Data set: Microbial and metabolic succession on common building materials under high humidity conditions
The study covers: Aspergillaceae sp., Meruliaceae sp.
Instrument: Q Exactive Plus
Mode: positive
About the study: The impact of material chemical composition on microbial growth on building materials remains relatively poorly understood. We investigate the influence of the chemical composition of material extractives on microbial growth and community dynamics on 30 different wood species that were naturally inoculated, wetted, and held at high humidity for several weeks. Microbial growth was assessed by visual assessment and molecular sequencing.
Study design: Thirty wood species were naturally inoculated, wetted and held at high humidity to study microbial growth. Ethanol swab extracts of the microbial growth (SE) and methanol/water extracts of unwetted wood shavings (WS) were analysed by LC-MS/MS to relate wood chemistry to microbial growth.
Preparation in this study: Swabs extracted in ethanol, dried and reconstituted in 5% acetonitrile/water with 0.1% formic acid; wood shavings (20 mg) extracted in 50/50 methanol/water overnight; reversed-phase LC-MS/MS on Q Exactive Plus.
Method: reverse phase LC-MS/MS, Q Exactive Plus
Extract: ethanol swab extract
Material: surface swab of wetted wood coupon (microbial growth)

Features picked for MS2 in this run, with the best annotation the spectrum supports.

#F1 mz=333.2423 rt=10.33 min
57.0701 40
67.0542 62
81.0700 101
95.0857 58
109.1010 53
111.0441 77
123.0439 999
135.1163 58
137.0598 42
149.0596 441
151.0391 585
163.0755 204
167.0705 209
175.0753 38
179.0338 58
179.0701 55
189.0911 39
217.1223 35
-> Ion formula C21H33O3+; adduct and structure open. (p = 1.00).
Peak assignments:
- m/z 179.0701 C10H11O3+
- m/z 167.0705 C9H11O3+
- m/z 163.0755 C10H11O2+
- m/z 151.0391 C8H7O3+
- m/z 149.0596 C9H9O2+
- m/z 137.0598 C8H9O2+
- m/z 135.1163 C10H15+
- m/z 123.0439 C7H7O2+
- m/z 111.0441 C6H7O2+
- m/z 109.1010 C8H13+
- m/z 95.0857 C7H11+
- m/z 81.0700 C6H9+
- m/z 67.0542 C5H7+

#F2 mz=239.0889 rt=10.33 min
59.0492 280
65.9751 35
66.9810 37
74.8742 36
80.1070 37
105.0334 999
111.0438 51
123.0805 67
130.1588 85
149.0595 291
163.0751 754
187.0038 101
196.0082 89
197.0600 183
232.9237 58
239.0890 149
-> Ion formula C10H16NaO5+; adduct and structure open. This ion alone may not settle the call. (p = 0.97).
Peak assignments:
- m/z 239.0890 precursor
- m/z 163.0751 C10H11O2+ (loss of H5NaO3)
- m/z 149.0595 C9H9O2+ (loss of CH7NaO3)
- m/z 123.0805 C8H11O+
- m/z 111.0438 C6H7O2+
- m/z 105.0334 C7H5O+
- m/z 59.0492 C3H7O+

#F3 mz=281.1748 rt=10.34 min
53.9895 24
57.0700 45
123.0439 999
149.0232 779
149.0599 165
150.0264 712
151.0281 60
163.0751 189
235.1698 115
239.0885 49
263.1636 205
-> C16H25O4+; most likely C16H24O4 as [M+H]+. No structure assigned. (p = 0.97).
Chance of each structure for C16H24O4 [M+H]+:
- O=C(O)CCCCCCCCCc1ccc(O)c(O)c1 (in silico) (12%)
- none of these (88%)
Peak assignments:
- m/z 263.1636 C16H23O3+ (loss of H2O)
- m/z 235.1698 C15H23O2+ (loss of CH2O2)
- m/z 163.0751 C10H11O2+
- m/z 149.0599 C9H9O2+
- m/z 149.0232 C8H5O3+
- m/z 123.0439 C7H7O2+
- m/z 57.0700 C4H9+

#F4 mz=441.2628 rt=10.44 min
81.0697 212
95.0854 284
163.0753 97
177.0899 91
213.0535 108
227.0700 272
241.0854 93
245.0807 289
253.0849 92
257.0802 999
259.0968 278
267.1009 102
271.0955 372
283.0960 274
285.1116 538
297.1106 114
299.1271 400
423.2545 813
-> Ion formula C27H37O5+; adduct and structure open. (p = 0.99).
Peak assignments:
- m/z 423.2545 C27H35O4+ (loss of H2O)
- m/z 299.1271 C18H19O4+
- m/z 297.1106 C18H17O4+
- m/z 285.1116 C17H17O4+
- m/z 283.0960 C17H15O4+
- m/z 271.0955 C16H15O4+
- m/z 267.1009 C17H15O3+
- m/z 259.0968 C15H15O4+
- m/z 257.0802 C15H13O4+
- m/z 253.0849 C16H13O3+
- m/z 245.0807 C14H13O4+
- m/z 241.0854 C15H13O3+
- m/z 227.0700 C14H11O3+
- m/z 213.0535 C13H9O3+
- m/z 177.0899 C11H13O2+
- m/z 163.0753 C10H11O2+
- m/z 95.0854 C7H11+
- m/z 81.0697 C6H9+

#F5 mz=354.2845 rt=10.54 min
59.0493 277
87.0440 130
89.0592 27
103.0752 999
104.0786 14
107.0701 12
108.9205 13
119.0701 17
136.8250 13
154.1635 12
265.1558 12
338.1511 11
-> C17H40NO6+; most likely C17H36O6 as [M+NH4]+. No structure assigned. Class: Organooxygen compounds. (p = 0.94).
Chance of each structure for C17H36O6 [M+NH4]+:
- CCCCOCCOCCOCOCCOCCOCCCC (42%)
- none of these (58%)
Peak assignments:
- m/z 103.0752 C5H11O2+
- m/z 87.0440 C4H7O2+
- m/z 59.0493 C3H7O+

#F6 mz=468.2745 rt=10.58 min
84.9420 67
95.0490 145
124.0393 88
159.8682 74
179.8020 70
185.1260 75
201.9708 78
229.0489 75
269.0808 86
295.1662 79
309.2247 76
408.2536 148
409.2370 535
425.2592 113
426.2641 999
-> Ion formula C28H38NO5+; adduct and structure open. This ion alone may not settle the call. (p = 0.97).
Peak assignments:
- m/z 426.2641 C26H36NO4+ (loss of C2H2O)
- m/z 409.2370 C26H33O4+ (loss of C2H5NO)
- m/z 408.2536 C26H34NO3+ (loss of C2H4O2)
- m/z 269.0808 C16H13O4+
- m/z 229.0489 C13H9O4+
- m/z 124.0393 C6H6NO2+
- m/z 95.0490 C6H7O+

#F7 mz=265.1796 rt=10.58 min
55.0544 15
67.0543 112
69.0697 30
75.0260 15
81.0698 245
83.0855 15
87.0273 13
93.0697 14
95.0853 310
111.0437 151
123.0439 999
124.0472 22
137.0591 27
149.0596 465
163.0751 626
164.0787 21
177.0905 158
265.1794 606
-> Ion formula C16H25O3+; adduct and structure open. (p = 0.99).
Peak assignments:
- m/z 265.1794 precursor
- m/z 177.0905 C11H13O2+ (loss of C5H12O)
- m/z 163.0751 C10H11O2+
- m/z 149.0596 C9H9O2+
- m/z 123.0439 C7H7O2+
- m/z 111.0437 C6H7O2+
- m/z 95.0853 C7H11+
- m/z 81.0698 C6H9+
- m/z 67.0543 C5H7+

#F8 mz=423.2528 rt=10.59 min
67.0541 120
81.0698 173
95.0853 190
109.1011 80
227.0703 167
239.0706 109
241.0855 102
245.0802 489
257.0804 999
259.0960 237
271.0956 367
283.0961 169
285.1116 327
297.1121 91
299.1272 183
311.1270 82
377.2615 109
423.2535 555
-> C27H35O4+; most likely C27H34O4 as [M+H]+. No structure assigned. (p = 0.99).
Peak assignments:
- m/z 423.2535 precursor
- m/z 311.1270 C19H19O4+
- m/z 299.1272 C18H19O4+
- m/z 297.1121 C18H17O4+
- m/z 285.1116 C17H17O4+
- m/z 283.0961 C17H15O4+
- m/z 271.0956 C16H15O4+
- m/z 259.0960 C15H15O4+
- m/z 257.0804 C15H13O4+
- m/z 245.0802 C14H13O4+
- m/z 241.0855 C15H13O3+
- m/z 239.0706 C15H11O3+
- m/z 227.0703 C14H11O3+
- m/z 109.1011 C8H13+
- m/z 95.0853 C7H11+
- m/z 81.0698 C6H9+
- m/z 67.0541 C5H7+

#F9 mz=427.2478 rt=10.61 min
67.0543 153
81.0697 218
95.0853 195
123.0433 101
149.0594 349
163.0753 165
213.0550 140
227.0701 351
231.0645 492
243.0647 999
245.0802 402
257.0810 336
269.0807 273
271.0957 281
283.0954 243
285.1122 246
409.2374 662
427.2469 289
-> Ion formula C26H35O5+; adduct and structure open. (p = 1.00).
Peak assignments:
- m/z 427.2469 precursor
- m/z 409.2374 C26H33O4+ (loss of H2O)
- m/z 285.1122 C17H17O4+
- m/z 283.0954 C17H15O4+
- m/z 271.0957 C16H15O4+
- m/z 269.0807 C16H13O4+
- m/z 257.0810 C15H13O4+
- m/z 245.0802 C14H13O4+
- m/z 243.0647 C14H11O4+
- m/z 231.0645 C13H11O4+
- m/z 227.0701 C14H11O3+
- m/z 213.0550 C13H9O3+
- m/z 163.0753 C10H11O2+
- m/z 149.0594 C9H9O2+
- m/z 123.0433 C7H7O2+
- m/z 95.0853 C7H11+
- m/z 81.0697 C6H9+
- m/z 67.0543 C5H7+

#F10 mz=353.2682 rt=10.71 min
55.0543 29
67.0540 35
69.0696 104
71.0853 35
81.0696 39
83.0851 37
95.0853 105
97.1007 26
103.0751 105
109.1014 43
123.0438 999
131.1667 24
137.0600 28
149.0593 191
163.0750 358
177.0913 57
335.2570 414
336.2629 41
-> C21H37O4+; most likely C21H36O4 as [M+H]+. No structure assigned. Class: Fatty Acyls. (p = 0.98).
Peak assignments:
- m/z 335.2570 C21H35O3+ (loss of H2O)
- m/z 177.0913 C11H13O2+
- m/z 163.0750 C10H11O2+
- m/z 149.0593 C9H9O2+
- m/z 123.0438 C7H7O2+
- m/z 109.1014 C8H13+
- m/z 103.0751 C5H11O2+
- m/z 95.0853 C7H11+
- m/z 69.0696 C5H9+

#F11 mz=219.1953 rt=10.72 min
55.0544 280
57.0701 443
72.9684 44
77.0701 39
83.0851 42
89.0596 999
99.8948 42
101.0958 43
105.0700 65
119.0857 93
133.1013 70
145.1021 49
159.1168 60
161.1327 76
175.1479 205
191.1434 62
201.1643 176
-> C12H27O3+; most likely C12H26O3 as [M+H]+. No structure assigned. Class: Organooxygen compounds. (p = 0.98).
Peak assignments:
- m/z 101.0958 C6H13O+
- m/z 83.0851 C6H11+
- m/z 57.0701 C4H9+
- m/z 55.0544 C4H7+

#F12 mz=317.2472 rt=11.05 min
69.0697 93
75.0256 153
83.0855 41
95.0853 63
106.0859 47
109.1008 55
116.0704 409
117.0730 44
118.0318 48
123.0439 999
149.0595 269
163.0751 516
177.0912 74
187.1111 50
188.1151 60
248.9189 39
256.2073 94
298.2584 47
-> Ion formula C21H33O2+; adduct and structure open. (p = 1.00).
Peak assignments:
- m/z 187.1111 C13H15O+
- m/z 177.0912 C11H13O2+
- m/z 163.0751 C10H11O2+
- m/z 149.0595 C9H9O2+
- m/z 123.0439 C7H7O2+
- m/z 109.1008 C8H13+
- m/z 95.0853 C7H11+
- m/z 83.0855 C6H11+
- m/z 69.0697 C5H9+

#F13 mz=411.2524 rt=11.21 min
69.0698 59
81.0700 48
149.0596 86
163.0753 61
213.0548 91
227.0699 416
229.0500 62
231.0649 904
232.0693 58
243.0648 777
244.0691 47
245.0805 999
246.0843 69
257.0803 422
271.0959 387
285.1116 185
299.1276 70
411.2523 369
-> Ion formula C26H35O4+; adduct and structure open. (p = 0.99).
Peak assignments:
- m/z 411.2523 precursor
- m/z 299.1276 C18H19O4+
- m/z 285.1116 C17H17O4+
- m/z 271.0959 C16H15O4+
- m/z 257.0803 C15H13O4+
- m/z 245.0805 C14H13O4+
- m/z 243.0648 C14H11O4+
- m/z 231.0649 C13H11O4+
- m/z 229.0500 C13H9O4+
- m/z 227.0699 C14H11O3+
- m/z 213.0548 C13H9O3+
- m/z 163.0753 C10H11O2+
- m/z 149.0596 C9H9O2+
- m/z 81.0700 C6H9+
- m/z 69.0698 C5H9+

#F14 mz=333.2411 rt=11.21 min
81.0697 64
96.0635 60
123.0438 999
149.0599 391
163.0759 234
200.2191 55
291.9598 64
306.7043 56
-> Ion formula C21H33O3+; adduct and structure open. (p = 0.99).
Peak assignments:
- m/z 163.0759 C10H11O2+
- m/z 149.0599 C9H9O2+
- m/z 123.0438 C7H7O2+
- m/z 81.0697 C6H9+

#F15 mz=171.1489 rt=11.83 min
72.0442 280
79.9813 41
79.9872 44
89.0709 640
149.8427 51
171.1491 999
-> C9H19N2O+; most likely C9H18N2O as [M+H]+. No structure assigned. (p = 0.95).
Chance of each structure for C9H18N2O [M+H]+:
- 3-Cyclohexyl-1,1-dimethylurea, CN(C)C(=O)NC1CCCCC1 (42%)
- none of these (58%)
Peak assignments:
- m/z 171.1491 precursor
- m/z 89.0709 C3H9N2O+ (loss of C6H10)
- m/z 72.0442 C3H6NO+ (loss of C6H13N)

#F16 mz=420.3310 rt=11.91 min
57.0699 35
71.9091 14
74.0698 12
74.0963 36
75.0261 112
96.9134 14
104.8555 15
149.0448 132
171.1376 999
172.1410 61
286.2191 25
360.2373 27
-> C22H46NO6+; most likely C22H42O6 as [M+NH4]+. No structure assigned. (p = 0.93).
Chance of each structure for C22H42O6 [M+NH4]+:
- Triethylene glycol bis(2-ethylhexanoate), CCCCC(CC)C(=O)OCCOCCOCCOC(=O)C(CC)CCCC (22%)
- 2-[2-(2-octanoyloxyethoxy)ethoxy]ethyl octanoate, CCCCCCCC(=O)OCCOCCOCCOC(=O)CCCCCCC (4%)
- none of these (74%)
Peak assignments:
- m/z 171.1376 C10H19O2+
- m/z 149.0448 C5H9O5+
